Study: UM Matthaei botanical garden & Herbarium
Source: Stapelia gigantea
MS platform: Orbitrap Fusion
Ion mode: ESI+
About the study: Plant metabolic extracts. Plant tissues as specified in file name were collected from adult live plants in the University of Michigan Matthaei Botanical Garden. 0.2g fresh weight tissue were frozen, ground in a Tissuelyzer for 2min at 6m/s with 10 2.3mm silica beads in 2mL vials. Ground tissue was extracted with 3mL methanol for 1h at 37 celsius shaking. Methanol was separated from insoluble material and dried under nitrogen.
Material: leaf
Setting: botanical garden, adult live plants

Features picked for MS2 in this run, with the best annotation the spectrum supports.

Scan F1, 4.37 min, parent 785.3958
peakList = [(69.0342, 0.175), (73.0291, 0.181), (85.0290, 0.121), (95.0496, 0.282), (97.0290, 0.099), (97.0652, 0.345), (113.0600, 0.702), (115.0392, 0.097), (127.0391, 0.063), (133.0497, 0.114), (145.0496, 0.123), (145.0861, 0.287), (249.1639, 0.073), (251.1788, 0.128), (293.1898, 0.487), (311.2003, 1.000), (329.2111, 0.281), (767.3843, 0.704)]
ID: C39H61O16+; most likely C39H60O16 as [M+H]+. No structure assigned. Likely class: Steroids and steroid derivatives. (p = 0.97).
Fragment ions: 767.3843 = C39H59O15+ loss of H2O | 329.2111 = C21H29O3+ | 311.2003 = C21H27O2+ | 293.1898 = C21H25O+ | 251.1788 = C19H23+ | 249.1639 = C19H21+ | 145.0861 = C7H13O3+ | 145.0496 = C6H9O4+ | 133.0497 = C5H9O4+ | 127.0391 = C6H7O3+ | 115.0392 = C5H7O3+ | 113.0600 = C6H9O2+ | 97.0652 = C6H9O+ | 97.0290 = C5H5O2+ | 95.0496 = C6H7O+ | 85.0290 = C4H5O2+ | 73.0291 = C3H5O2+ | 69.0342 = C4H5O+

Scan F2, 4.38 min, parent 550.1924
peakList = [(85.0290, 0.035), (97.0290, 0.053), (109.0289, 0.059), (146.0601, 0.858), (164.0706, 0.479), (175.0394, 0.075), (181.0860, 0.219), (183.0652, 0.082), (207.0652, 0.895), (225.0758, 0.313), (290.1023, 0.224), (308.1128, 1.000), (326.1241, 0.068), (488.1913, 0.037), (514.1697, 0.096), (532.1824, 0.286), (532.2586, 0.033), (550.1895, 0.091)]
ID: Ion formula C26H32NO12+; adduct and structure open. (p = 0.97).
Fragment ions: 550.1895 = C26H32NO12+ (precursor) | 532.1824 = C26H30NO11+ loss of H2O | 514.1697 = C26H28NO10+ loss of 2 H2O | 326.1241 = C15H20NO7+ | 308.1128 = C15H18NO6+ | 290.1023 = C15H16NO5+ | 225.0758 = C11H13O5+ | 207.0652 = C11H11O4+ | 183.0652 = C9H11O4+ | 181.0860 = C10H13O3+ | 175.0394 = C10H7O3+ | 164.0706 = C9H10NO2+ | 146.0601 = C9H8NO+ | 109.0289 = C6H5O2+ | 97.0290 = C5H5O2+

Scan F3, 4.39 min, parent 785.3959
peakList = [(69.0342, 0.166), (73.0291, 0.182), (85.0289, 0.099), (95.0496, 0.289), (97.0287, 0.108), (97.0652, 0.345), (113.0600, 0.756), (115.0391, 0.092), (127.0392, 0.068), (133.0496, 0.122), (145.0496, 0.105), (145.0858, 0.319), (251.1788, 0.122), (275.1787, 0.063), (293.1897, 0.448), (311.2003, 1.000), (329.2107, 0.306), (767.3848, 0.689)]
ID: C39H61O16+; most likely C39H60O16 as [M+H]+. No structure assigned. (p = 0.97).
Fragment ions: 767.3848 = C39H59O15+ loss of H2O | 329.2107 = C21H29O3+ | 311.2003 = C21H27O2+ | 293.1897 = C21H25O+ | 275.1787 = C21H23+ | 251.1788 = C19H23+ | 145.0858 = C7H13O3+ | 145.0496 = C6H9O4+ | 133.0496 = C5H9O4+ | 127.0392 = C6H7O3+ | 115.0391 = C5H7O3+ | 113.0600 = C6H9O2+ | 97.0652 = C6H9O+ | 97.0287 = C5H5O2+ | 95.0496 = C6H7O+ | 85.0289 = C4H5O2+ | 73.0291 = C3H5O2+ | 69.0342 = C4H5O+

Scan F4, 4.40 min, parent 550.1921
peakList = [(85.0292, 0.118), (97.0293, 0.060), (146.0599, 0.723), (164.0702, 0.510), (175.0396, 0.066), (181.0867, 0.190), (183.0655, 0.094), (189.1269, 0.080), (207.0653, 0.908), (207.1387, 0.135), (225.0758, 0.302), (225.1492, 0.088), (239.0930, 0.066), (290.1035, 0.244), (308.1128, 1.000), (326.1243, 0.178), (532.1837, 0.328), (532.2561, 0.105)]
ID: Ion formula C26H32NO12+; adduct and structure open. (p = 0.97).
Fragment ions: 532.1837 = C26H30NO11+ loss of H2O | 326.1243 = C15H20NO7+ | 308.1128 = C15H18NO6+ | 290.1035 = C15H16NO5+ | 225.1492 = C13H21O3+ | 225.0758 = C11H13O5+ | 207.1387 = C13H19O2+ | 207.0653 = C11H11O4+ | 189.1269 = C13H17O+ | 183.0655 = C9H11O4+ | 181.0867 = C10H13O3+ | 175.0396 = C10H7O3+ | 164.0702 = C9H10NO2+ | 146.0599 = C9H8NO+ | 97.0293 = C5H5O2+ | 85.0292 = C4H5O2+

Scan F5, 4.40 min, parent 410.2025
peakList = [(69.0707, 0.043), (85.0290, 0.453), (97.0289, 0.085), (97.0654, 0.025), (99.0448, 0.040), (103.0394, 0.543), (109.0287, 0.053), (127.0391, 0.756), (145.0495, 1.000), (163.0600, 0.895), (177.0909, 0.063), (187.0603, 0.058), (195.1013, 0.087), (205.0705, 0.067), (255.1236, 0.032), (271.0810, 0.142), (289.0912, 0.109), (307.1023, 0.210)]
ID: C17H32NO10+; most likely C17H28O10 as [M+NH4]+. No structure assigned. Likely class: Saccharolipids. (p = 0.99).
Chance of each structure for C17H28O10 [M+NH4]+: C=C(C)CCOC1OC(COC(=O)CC(C)(O)CC(=O)O)C(O)C(O)C1O (in silico) 0.17 | other 0.83
Fragment ions: 307.1023 = C12H19O9+ loss of C5H13NO | 205.0705 = C8H13O6+ | 195.1013 = C11H15O3+ | 187.0603 = C8H11O5+ | 177.0909 = C11H13O2+ | 163.0600 = C6H11O5+ | 145.0495 = C6H9O4+ | 127.0391 = C6H7O3+ | 109.0287 = C6H5O2+ | 103.0394 = C4H7O3+ | 97.0289 = C5H5O2+ | 85.0290 = C4H5O2+ | 69.0707 = C5H9+

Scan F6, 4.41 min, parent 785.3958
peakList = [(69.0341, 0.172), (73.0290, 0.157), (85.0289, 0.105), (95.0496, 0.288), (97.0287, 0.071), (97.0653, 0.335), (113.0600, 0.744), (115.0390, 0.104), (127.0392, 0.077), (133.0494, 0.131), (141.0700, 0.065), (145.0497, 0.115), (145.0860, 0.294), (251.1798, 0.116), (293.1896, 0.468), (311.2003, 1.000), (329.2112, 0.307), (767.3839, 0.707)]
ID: C39H61O16+; most likely C39H60O16 as [M+H]+. No structure assigned. (p = 0.97).
Fragment ions: 767.3839 = C39H59O15+ loss of H2O | 329.2112 = C21H29O3+ | 311.2003 = C21H27O2+ | 293.1896 = C21H25O+ | 251.1798 = C19H23+ | 145.0860 = C7H13O3+ | 145.0497 = C6H9O4+ | 141.0700 = C11H9+ | 133.0494 = C5H9O4+ | 127.0392 = C6H7O3+ | 115.0390 = C5H7O3+ | 113.0600 = C6H9O2+ | 97.0653 = C6H9O+ | 97.0287 = C5H5O2+ | 95.0496 = C6H7O+ | 85.0289 = C4H5O2+ | 73.0290 = C3H5O2+ | 69.0341 = C4H5O+

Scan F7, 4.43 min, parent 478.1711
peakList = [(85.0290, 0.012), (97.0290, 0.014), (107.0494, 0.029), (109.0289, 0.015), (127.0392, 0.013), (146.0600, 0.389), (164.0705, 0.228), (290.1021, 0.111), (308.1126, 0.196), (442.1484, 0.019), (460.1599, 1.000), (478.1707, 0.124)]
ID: Tentative composition C23H28NO10+. (p = 0.66).
Fragment ions: 478.1707 = C23H28NO10+ (precursor) | 460.1599 = C23H26NO9+ loss of H2O | 308.1126 = C15H18NO6+ loss of C8H10O4 | 290.1021 = C15H16NO5+ loss of C8H12O5 | 164.0705 = C9H10NO2+ | 146.0600 = C9H8NO+

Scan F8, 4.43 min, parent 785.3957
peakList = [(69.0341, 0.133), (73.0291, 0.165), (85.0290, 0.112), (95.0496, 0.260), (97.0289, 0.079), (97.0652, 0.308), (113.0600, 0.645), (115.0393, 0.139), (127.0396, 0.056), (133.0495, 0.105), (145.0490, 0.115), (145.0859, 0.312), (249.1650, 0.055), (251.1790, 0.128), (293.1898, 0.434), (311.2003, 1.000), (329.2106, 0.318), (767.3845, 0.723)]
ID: C39H61O16+; most likely C39H60O16 as [M+H]+. No structure assigned. (p = 0.97).
Fragment ions: 767.3845 = C39H59O15+ loss of H2O | 329.2106 = C21H29O3+ | 311.2003 = C21H27O2+ | 293.1898 = C21H25O+ | 251.1790 = C19H23+ | 249.1650 = C19H21+ | 145.0859 = C7H13O3+ | 145.0490 = C6H9O4+ | 133.0495 = C5H9O4+ | 127.0396 = C6H7O3+ | 115.0393 = C5H7O3+ | 113.0600 = C6H9O2+ | 97.0652 = C6H9O+ | 97.0289 = C5H5O2+ | 95.0496 = C6H7O+ | 85.0290 = C4H5O2+ | 73.0291 = C3H5O2+ | 69.0341 = C4H5O+

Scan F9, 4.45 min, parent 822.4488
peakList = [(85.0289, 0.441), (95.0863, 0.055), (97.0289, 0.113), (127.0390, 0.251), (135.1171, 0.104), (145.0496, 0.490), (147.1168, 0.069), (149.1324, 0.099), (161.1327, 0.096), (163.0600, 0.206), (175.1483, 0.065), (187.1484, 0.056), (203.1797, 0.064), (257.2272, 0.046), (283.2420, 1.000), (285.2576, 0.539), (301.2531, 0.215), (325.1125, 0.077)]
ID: C39H68NO17+; most likely C39H64O17 as [M+NH4]+. No structure assigned. Likely class: Steroids and steroid derivatives. (p = 1.00).
Fragment ions: 325.1125 = C12H21O10+ | 301.2531 = C21H33O+ | 285.2576 = C21H33+ | 283.2420 = C21H31+ | 257.2272 = C19H29+ | 203.1797 = C15H23+ | 187.1484 = C14H19+ | 175.1483 = C13H19+ | 163.0600 = C6H11O5+ | 161.1327 = C12H17+ | 149.1324 = C11H17+ | 147.1168 = C11H15+ | 145.0496 = C6H9O4+ | 135.1171 = C10H15+ | 127.0390 = C6H7O3+ | 97.0289 = C5H5O2+ | 95.0863 = C7H11+ | 85.0289 = C4H5O2+

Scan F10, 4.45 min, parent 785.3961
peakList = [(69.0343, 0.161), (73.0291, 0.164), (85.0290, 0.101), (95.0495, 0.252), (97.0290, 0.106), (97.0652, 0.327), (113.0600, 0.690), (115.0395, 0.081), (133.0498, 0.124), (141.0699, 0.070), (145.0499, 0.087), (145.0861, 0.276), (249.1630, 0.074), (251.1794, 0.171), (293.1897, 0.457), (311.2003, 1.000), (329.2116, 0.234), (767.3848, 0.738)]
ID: C39H61O16+; most likely C39H60O16 as [M+H]+. No structure assigned. (p = 0.96).
Fragment ions: 767.3848 = C39H59O15+ loss of H2O | 329.2116 = C21H29O3+ | 311.2003 = C21H27O2+ | 293.1897 = C21H25O+ | 251.1794 = C19H23+ | 249.1630 = C19H21+ | 145.0861 = C7H13O3+ | 145.0499 = C6H9O4+ | 141.0699 = C11H9+ | 133.0498 = C5H9O4+ | 115.0395 = C5H7O3+ | 113.0600 = C6H9O2+ | 97.0652 = C6H9O+ | 97.0290 = C5H5O2+ | 95.0495 = C6H7O+ | 85.0290 = C4H5O2+ | 73.0291 = C3H5O2+ | 69.0343 = C4H5O+

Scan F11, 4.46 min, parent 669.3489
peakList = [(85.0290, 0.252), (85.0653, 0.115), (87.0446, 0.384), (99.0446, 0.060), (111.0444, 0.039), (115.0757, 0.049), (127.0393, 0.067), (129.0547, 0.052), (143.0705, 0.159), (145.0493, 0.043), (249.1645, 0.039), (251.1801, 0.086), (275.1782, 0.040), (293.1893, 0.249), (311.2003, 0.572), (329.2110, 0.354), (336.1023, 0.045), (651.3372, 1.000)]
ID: C34H53O13+; most likely C34H52O13 as [M+H]+. No structure assigned. Likely class: Steroids and steroid derivatives. (p = 0.91).
Fragment ions: 651.3372 = C34H51O12+ loss of H2O | 329.2110 = C21H29O3+ | 311.2003 = C21H27O2+ | 293.1893 = C21H25O+ | 251.1801 = C19H23+ | 145.0493 = C6H9O4+ | 143.0705 = C7H11O3+ | 129.0547 = C6H9O3+ | 127.0393 = C6H7O3+ | 115.0757 = C6H11O2+ | 99.0446 = C5H7O2+ | 87.0446 = C4H7O2+ | 85.0653 = C5H9O+ | 85.0290 = C4H5O2+

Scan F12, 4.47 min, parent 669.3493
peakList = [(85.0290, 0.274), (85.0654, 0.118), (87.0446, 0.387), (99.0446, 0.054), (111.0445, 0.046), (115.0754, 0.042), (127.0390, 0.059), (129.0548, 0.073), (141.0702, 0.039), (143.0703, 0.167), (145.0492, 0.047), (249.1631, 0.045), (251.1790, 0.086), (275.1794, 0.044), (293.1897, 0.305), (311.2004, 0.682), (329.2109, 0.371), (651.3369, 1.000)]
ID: C34H53O13+; most likely C34H52O13 as [M+H]+. No structure assigned. (p = 0.91).
Fragment ions: 651.3369 = C34H51O12+ loss of H2O | 329.2109 = C21H29O3+ | 311.2004 = C21H27O2+ | 293.1897 = C21H25O+ | 275.1794 = C21H23+ | 251.1790 = C19H23+ | 249.1631 = C19H21+ | 145.0492 = C6H9O4+ | 143.0703 = C7H11O3+ | 129.0548 = C6H9O3+ | 127.0390 = C6H7O3+ | 115.0754 = C6H11O2+ | 111.0445 = C6H7O2+ | 99.0446 = C5H7O2+ | 87.0446 = C4H7O2+ | 85.0654 = C5H9O+ | 85.0290 = C4H5O2+

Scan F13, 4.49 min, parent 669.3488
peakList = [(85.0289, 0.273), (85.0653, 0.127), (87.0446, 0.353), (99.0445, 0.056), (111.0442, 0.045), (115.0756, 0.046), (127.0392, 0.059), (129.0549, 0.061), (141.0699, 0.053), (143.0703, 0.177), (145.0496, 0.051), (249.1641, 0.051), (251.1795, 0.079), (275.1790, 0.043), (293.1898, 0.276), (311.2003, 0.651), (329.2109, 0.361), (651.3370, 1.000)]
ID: C34H53O13+; most likely C34H52O13 as [M+H]+. No structure assigned. (p = 0.91).
Fragment ions: 651.3370 = C34H51O12+ loss of H2O | 329.2109 = C21H29O3+ | 311.2003 = C21H27O2+ | 293.1898 = C21H25O+ | 275.1790 = C21H23+ | 251.1795 = C19H23+ | 249.1641 = C19H21+ | 145.0496 = C6H9O4+ | 143.0703 = C7H11O3+ | 141.0699 = C11H9+ | 129.0549 = C6H9O3+ | 127.0392 = C6H7O3+ | 115.0756 = C6H11O2+ | 111.0442 = C6H7O2+ | 99.0445 = C5H7O2+ | 87.0446 = C4H7O2+ | 85.0653 = C5H9O+ | 85.0289 = C4H5O2+

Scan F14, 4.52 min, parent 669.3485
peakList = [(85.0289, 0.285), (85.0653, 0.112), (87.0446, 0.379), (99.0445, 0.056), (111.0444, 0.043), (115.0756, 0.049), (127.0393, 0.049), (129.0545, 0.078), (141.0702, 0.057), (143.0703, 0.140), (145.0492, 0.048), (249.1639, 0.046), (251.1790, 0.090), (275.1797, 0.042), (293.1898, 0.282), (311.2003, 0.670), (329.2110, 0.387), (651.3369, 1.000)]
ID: C34H53O13+; most likely C34H52O13 as [M+H]+. No structure assigned. (p = 0.90).
Fragment ions: 651.3369 = C34H51O12+ loss of H2O | 329.2110 = C21H29O3+ | 311.2003 = C21H27O2+ | 293.1898 = C21H25O+ | 275.1797 = C21H23+ | 251.1790 = C19H23+ | 249.1639 = C19H21+ | 145.0492 = C6H9O4+ | 143.0703 = C7H11O3+ | 141.0702 = C11H9+ | 129.0545 = C6H9O3+ | 127.0393 = C6H7O3+ | 115.0756 = C6H11O2+ | 111.0444 = C6H7O2+ | 99.0445 = C5H7O2+ | 87.0446 = C4H7O2+ | 85.0653 = C5H9O+ | 85.0289 = C4H5O2+

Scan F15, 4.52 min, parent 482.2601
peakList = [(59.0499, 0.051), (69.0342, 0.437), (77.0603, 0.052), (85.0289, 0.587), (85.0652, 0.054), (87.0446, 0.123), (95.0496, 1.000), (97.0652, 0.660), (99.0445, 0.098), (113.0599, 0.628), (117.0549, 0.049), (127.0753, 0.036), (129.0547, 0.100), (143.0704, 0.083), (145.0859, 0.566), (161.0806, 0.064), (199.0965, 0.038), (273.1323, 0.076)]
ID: C21H40NO11+; most likely C21H36O11 as [M+NH4]+. No structure assigned. (p = 0.99).
Fragment ions: 273.1323 = C13H21O6+ | 161.0806 = C7H13O4+ | 145.0859 = C7H13O3+ | 143.0704 = C7H11O3+ | 129.0547 = C6H9O3+ | 117.0549 = C5H9O3+ | 113.0599 = C6H9O2+ | 99.0445 = C5H7O2+ | 97.0652 = C6H9O+ | 95.0496 = C6H7O+ | 87.0446 = C4H7O2+ | 85.0652 = C5H9O+ | 85.0289 = C4H5O2+ | 77.0603 = C3H9O2+ | 69.0342 = C4H5O+ | 59.0499 = C3H7O+

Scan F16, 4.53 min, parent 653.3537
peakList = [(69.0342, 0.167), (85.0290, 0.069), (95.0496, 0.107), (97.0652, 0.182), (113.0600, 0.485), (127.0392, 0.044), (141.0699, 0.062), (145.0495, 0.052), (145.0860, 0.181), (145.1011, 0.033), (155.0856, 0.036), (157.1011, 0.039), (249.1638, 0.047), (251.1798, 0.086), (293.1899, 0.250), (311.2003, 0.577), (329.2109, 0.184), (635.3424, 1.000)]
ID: C34H53O12+; most likely C34H52O12 as [M+H]+. No structure assigned. Likely class: Steroids and steroid derivatives. (p = 0.93).
Fragment ions: 635.3424 = C34H51O11+ loss of H2O | 329.2109 = C21H29O3+ | 311.2003 = C21H27O2+ | 293.1899 = C21H25O+ | 251.1798 = C19H23+ | 249.1638 = C19H21+ | 145.0860 = C7H13O3+ | 145.0495 = C6H9O4+ | 141.0699 = C11H9+ | 127.0392 = C6H7O3+ | 113.0600 = C6H9O2+ | 97.0652 = C6H9O+ | 95.0496 = C6H7O+ | 85.0290 = C4H5O2+ | 69.0342 = C4H5O+

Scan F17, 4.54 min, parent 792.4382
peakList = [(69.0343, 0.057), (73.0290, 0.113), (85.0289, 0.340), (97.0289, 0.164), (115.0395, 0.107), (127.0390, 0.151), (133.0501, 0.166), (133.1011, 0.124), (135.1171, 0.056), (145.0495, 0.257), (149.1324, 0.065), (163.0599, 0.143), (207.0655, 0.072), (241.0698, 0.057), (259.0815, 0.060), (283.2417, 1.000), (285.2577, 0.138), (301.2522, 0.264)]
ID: C38H66NO16+; most likely C38H62O16 as [M+NH4]+. No structure assigned. Likely class: Steroids and steroid derivatives. (p = 0.99).
Fragment ions: 301.2522 = C21H33O+ | 285.2577 = C21H33+ | 283.2417 = C21H31+ | 259.0815 = C11H15O7+ | 241.0698 = C11H13O6+ | 207.0655 = C11H11O4+ | 163.0599 = C6H11O5+ | 149.1324 = C11H17+ | 145.0495 = C6H9O4+ | 135.1171 = C10H15+ | 133.1011 = C10H13+ | 133.0501 = C5H9O4+ | 127.0390 = C6H7O3+ | 115.0395 = C5H7O3+ | 97.0289 = C5H5O2+ | 85.0289 = C4H5O2+ | 73.0290 = C3H5O2+ | 69.0343 = C4H5O+

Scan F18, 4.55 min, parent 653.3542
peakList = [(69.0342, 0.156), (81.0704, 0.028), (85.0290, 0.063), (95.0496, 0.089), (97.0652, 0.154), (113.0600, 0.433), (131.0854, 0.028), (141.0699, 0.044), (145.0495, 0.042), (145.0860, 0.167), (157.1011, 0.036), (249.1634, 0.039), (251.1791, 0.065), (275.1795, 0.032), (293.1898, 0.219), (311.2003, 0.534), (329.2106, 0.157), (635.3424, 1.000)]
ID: C34H53O12+; most likely C34H52O12 as [M+H]+. No structure assigned. (p = 0.93).
Fragment ions: 635.3424 = C34H51O11+ loss of H2O | 329.2106 = C21H29O3+ | 311.2003 = C21H27O2+ | 293.1898 = C21H25O+ | 251.1791 = C19H23+ | 145.0860 = C7H13O3+ | 145.0495 = C6H9O4+ | 141.0699 = C11H9+ | 113.0600 = C6H9O2+ | 97.0652 = C6H9O+ | 95.0496 = C6H7O+ | 85.0290 = C4H5O2+ | 69.0342 = C4H5O+

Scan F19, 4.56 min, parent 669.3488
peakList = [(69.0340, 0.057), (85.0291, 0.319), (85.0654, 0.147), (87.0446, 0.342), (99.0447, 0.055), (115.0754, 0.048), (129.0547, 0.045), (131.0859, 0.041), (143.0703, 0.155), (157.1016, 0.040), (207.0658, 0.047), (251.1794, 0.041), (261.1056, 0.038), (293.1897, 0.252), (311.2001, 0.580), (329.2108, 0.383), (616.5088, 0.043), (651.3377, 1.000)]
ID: C34H53O13+; most likely C34H52O13 as [M+H]+. No structure assigned. (p = 0.90).
Fragment ions: 651.3377 = C34H51O12+ loss of H2O | 329.2108 = C21H29O3+ | 311.2001 = C21H27O2+ | 293.1897 = C21H25O+ | 251.1794 = C19H23+ | 207.0658 = C11H11O4+ | 157.1016 = C12H13+ | 143.0703 = C7H11O3+ | 131.0859 = C10H11+ | 129.0547 = C6H9O3+ | 115.0754 = C6H11O2+ | 99.0447 = C5H7O2+ | 87.0446 = C4H7O2+ | 85.0654 = C5H9O+ | 85.0291 = C4H5O2+ | 69.0340 = C4H5O+

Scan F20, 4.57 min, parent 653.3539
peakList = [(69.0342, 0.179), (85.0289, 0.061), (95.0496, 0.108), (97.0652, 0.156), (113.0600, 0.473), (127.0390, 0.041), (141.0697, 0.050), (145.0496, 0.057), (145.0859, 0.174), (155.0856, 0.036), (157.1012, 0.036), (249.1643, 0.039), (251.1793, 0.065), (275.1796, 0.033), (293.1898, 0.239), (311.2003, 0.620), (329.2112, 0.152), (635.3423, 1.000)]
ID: C34H53O12+; most likely C34H52O12 as [M+H]+. No structure assigned. (p = 0.93).
Fragment ions: 635.3423 = C34H51O11+ loss of H2O | 329.2112 = C21H29O3+ | 311.2003 = C21H27O2+ | 293.1898 = C21H25O+ | 251.1793 = C19H23+ | 145.0859 = C7H13O3+ | 145.0496 = C6H9O4+ | 141.0697 = C11H9+ | 127.0390 = C6H7O3+ | 113.0600 = C6H9O2+ | 97.0652 = C6H9O+ | 95.0496 = C6H7O+ | 85.0289 = C4H5O2+ | 69.0342 = C4H5O+

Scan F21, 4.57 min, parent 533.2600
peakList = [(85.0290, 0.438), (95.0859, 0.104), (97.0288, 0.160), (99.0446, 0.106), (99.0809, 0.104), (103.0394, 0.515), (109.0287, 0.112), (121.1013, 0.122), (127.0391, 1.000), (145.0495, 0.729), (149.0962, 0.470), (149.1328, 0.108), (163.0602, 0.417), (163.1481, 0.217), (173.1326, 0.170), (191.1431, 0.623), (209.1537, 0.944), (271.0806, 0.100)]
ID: C25H41O12+; most likely C25H40O12 as [M+H]+. No structure assigned. (p = 0.97).
Fragment ions: 271.0806 = C12H15O7+ | 209.1537 = C13H21O2+ | 191.1431 = C13H19O+ | 173.1326 = C13H17+ | 163.1481 = C12H19+ | 163.0602 = C6H11O5+ | 149.1328 = C11H17+ | 149.0962 = C10H13O+ | 145.0495 = C6H9O4+ | 127.0391 = C6H7O3+ | 121.1013 = C9H13+ | 109.0287 = C6H5O2+ | 103.0394 = C4H7O3+ | 99.0809 = C6H11O+ | 99.0446 = C5H7O2+ | 97.0288 = C5H5O2+ | 95.0859 = C7H11+ | 85.0290 = C4H5O2+

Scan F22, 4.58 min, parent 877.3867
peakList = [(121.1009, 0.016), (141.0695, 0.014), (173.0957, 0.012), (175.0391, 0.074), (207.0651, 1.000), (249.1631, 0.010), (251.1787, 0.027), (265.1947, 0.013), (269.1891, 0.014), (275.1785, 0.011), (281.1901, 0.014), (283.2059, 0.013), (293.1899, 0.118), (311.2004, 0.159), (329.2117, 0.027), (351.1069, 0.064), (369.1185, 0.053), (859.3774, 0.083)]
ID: C44H61O18+; most likely C44H60O18 as [M+H]+. No structure assigned. (p = 0.94).
Fragment ions: 859.3774 = C44H59O17+ loss of H2O | 369.1185 = C17H21O9+ | 351.1069 = C17H19O8+ | 311.2004 = C21H27O2+ | 293.1899 = C21H25O+ | 207.0651 = C11H11O4+ | 175.0391 = C10H7O3+

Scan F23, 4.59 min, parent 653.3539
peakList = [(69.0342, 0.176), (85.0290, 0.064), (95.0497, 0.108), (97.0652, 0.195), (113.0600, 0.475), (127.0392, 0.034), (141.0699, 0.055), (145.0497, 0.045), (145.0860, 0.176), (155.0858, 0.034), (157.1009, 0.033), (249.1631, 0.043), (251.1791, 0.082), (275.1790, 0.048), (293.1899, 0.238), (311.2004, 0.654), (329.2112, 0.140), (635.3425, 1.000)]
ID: C34H53O12+; most likely C34H52O12 as [M+H]+. No structure assigned. (p = 0.93).
Fragment ions: 635.3425 = C34H51O11+ loss of H2O | 329.2112 = C21H29O3+ | 311.2004 = C21H27O2+ | 293.1899 = C21H25O+ | 275.1790 = C21H23+ | 251.1791 = C19H23+ | 249.1631 = C19H21+ | 145.0860 = C7H13O3+ | 145.0497 = C6H9O4+ | 141.0699 = C11H9+ | 113.0600 = C6H9O2+ | 97.0652 = C6H9O+ | 95.0497 = C6H7O+ | 85.0290 = C4H5O2+ | 69.0342 = C4H5O+

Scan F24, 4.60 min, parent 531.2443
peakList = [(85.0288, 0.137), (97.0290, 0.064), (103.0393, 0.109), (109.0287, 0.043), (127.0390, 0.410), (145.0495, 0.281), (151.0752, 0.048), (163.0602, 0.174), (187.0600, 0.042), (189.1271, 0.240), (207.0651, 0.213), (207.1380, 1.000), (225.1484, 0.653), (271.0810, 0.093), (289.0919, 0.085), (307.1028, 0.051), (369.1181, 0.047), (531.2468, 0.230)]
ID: C25H39O12+; most likely C25H38O12 as [M+H]+. No structure assigned. (p = 0.77).
Fragment ions: 531.2468 = C25H39O12+ (precursor) | 369.1181 = C17H21O9+ loss of C8H18O3 | 307.1028 = C12H19O9+ | 289.0919 = C12H17O8+ | 271.0810 = C12H15O7+ | 225.1484 = C13H21O3+ | 207.1380 = C13H19O2+ | 207.0651 = C11H11O4+ | 189.1271 = C13H17O+ | 187.0600 = C8H11O5+ | 163.0602 = C6H11O5+ | 151.0752 = C9H11O2+ | 145.0495 = C6H9O4+ | 127.0390 = C6H7O3+ | 109.0287 = C6H5O2+ | 103.0393 = C4H7O3+ | 97.0290 = C5H5O2+ | 85.0288 = C4H5O2+

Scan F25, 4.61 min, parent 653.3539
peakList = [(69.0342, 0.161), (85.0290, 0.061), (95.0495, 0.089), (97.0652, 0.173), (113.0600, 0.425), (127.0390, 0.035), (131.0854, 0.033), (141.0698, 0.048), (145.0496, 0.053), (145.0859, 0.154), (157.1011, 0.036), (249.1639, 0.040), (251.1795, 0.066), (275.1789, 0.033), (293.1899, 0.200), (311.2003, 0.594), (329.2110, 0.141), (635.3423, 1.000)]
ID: C34H53O12+; most likely C34H52O12 as [M+H]+. No structure assigned. (p = 0.93).
Fragment ions: 635.3423 = C34H51O11+ loss of H2O | 329.2110 = C21H29O3+ | 311.2003 = C21H27O2+ | 293.1899 = C21H25O+ | 251.1795 = C19H23+ | 249.1639 = C19H21+ | 145.0859 = C7H13O3+ | 145.0496 = C6H9O4+ | 141.0698 = C11H9+ | 113.0600 = C6H9O2+ | 97.0652 = C6H9O+ | 95.0495 = C6H7O+ | 85.0290 = C4H5O2+ | 69.0342 = C4H5O+

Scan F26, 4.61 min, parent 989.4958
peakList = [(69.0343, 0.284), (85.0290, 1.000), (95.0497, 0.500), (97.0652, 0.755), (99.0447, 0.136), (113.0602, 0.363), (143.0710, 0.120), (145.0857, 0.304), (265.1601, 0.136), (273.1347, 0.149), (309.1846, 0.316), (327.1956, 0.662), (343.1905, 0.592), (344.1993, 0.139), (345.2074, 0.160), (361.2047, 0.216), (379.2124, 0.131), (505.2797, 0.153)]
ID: Ion formula C48H77O21+; adduct and structure open. (p = 0.98).
Fragment ions: 505.2797 = C28H41O8+ | 379.2124 = C21H31O6+ | 345.2074 = C21H29O4+ | 344.1993 = C21H28O4+• | 343.1905 = C21H27O4+ | 327.1956 = C21H27O3+ | 309.1846 = C21H25O2+ | 273.1347 = C13H21O6+ | 265.1601 = C19H21O+ | 145.0857 = C7H13O3+ | 143.0710 = C7H11O3+ | 113.0602 = C6H9O2+ | 99.0447 = C5H7O2+ | 97.0652 = C6H9O+ | 95.0497 = C6H7O+ | 85.0290 = C4H5O2+ | 69.0343 = C4H5O+

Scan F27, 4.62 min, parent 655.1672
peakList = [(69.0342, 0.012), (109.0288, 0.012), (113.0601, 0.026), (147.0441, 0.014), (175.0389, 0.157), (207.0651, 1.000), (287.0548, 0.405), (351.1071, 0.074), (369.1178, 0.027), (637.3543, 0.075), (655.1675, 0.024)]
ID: C32H31O15+; most likely C32H30O15 as [M+H]+. No structure assigned. (p = 0.99).
Chance of each structure for C32H30O15 [M+H]+: COc1cc(C=CC(=O)OCC2OC(Oc3cc(O)c4c(=O)cc(-c5ccc(O)c(O)c5)oc4c3)C(O)C(O)C2O)cc(OC)c1O (in silico) 0.14 | COc1cc(C=CC(=O)OC2C(CO)OC(Oc3cc4c(O)cc(=O)cc-4oc3-c3ccc(O)c(O)c3)C(O)C2O)cc(OC)c1O 0.05 | COc1cc(C=CC(=O)OCC2OC(Oc3cc4c(=O)cc(O)cc-4oc3-c3ccc(O)c(O)c3)C(O)C(O)C2O)cc(OC)c1O (in silico) 0.05 | COc1cc(C=CC(=O)OCC2OC(Oc3cc4oc(-c5ccc(O)cc5)cc(=O)c4c(O)c3O)C(O)C(O)C2O)cc(OC)c1O (in silico) 0.03 | other 0.73
Fragment ions: 655.1675 = C32H31O15+ (precursor) | 351.1071 = C17H19O8+ | 287.0548 = C15H11O6+ | 207.0651 = C11H11O4+ | 175.0389 = C10H7O3+

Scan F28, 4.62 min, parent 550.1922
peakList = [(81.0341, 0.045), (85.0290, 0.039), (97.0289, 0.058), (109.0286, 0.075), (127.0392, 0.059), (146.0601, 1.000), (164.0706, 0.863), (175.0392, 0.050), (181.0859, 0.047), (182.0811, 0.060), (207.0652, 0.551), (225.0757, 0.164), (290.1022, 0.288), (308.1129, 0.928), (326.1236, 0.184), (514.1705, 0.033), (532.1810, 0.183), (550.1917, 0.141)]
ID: Ion formula C26H32NO12+; adduct and structure open. (p = 0.97).
Fragment ions: 550.1917 = C26H32NO12+ (precursor) | 532.1810 = C26H30NO11+ loss of H2O | 326.1236 = C15H20NO7+ | 308.1129 = C15H18NO6+ | 290.1022 = C15H16NO5+ | 225.0757 = C11H13O5+ | 207.0652 = C11H11O4+ | 182.0811 = C9H12NO3+ | 181.0859 = C10H13O3+ | 175.0392 = C10H7O3+ | 164.0706 = C9H10NO2+ | 146.0601 = C9H8NO+ | 127.0392 = C6H7O3+ | 109.0286 = C6H5O2+ | 97.0289 = C5H5O2+ | 81.0341 = C5H5O+

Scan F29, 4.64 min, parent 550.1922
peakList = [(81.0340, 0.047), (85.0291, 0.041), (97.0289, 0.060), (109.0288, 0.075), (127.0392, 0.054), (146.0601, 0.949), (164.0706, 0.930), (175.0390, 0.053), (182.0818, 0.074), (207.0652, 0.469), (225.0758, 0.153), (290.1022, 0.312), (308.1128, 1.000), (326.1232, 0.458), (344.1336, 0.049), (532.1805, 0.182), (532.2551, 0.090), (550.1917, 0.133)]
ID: Ion formula C26H32NO12+; adduct and structure open. (p = 0.97).
Fragment ions: 550.1917 = C26H32NO12+ (precursor) | 532.1805 = C26H30NO11+ loss of H2O | 344.1336 = C15H22NO8+ | 326.1232 = C15H20NO7+ | 308.1128 = C15H18NO6+ | 290.1022 = C15H16NO5+ | 225.0758 = C11H13O5+ | 207.0652 = C11H11O4+ | 182.0818 = C9H12NO3+ | 175.0390 = C10H7O3+ | 164.0706 = C9H10NO2+ | 146.0601 = C9H8NO+ | 127.0392 = C6H7O3+ | 109.0288 = C6H5O2+ | 97.0289 = C5H5O2+ | 85.0291 = C4H5O2+ | 81.0340 = C5H5O+
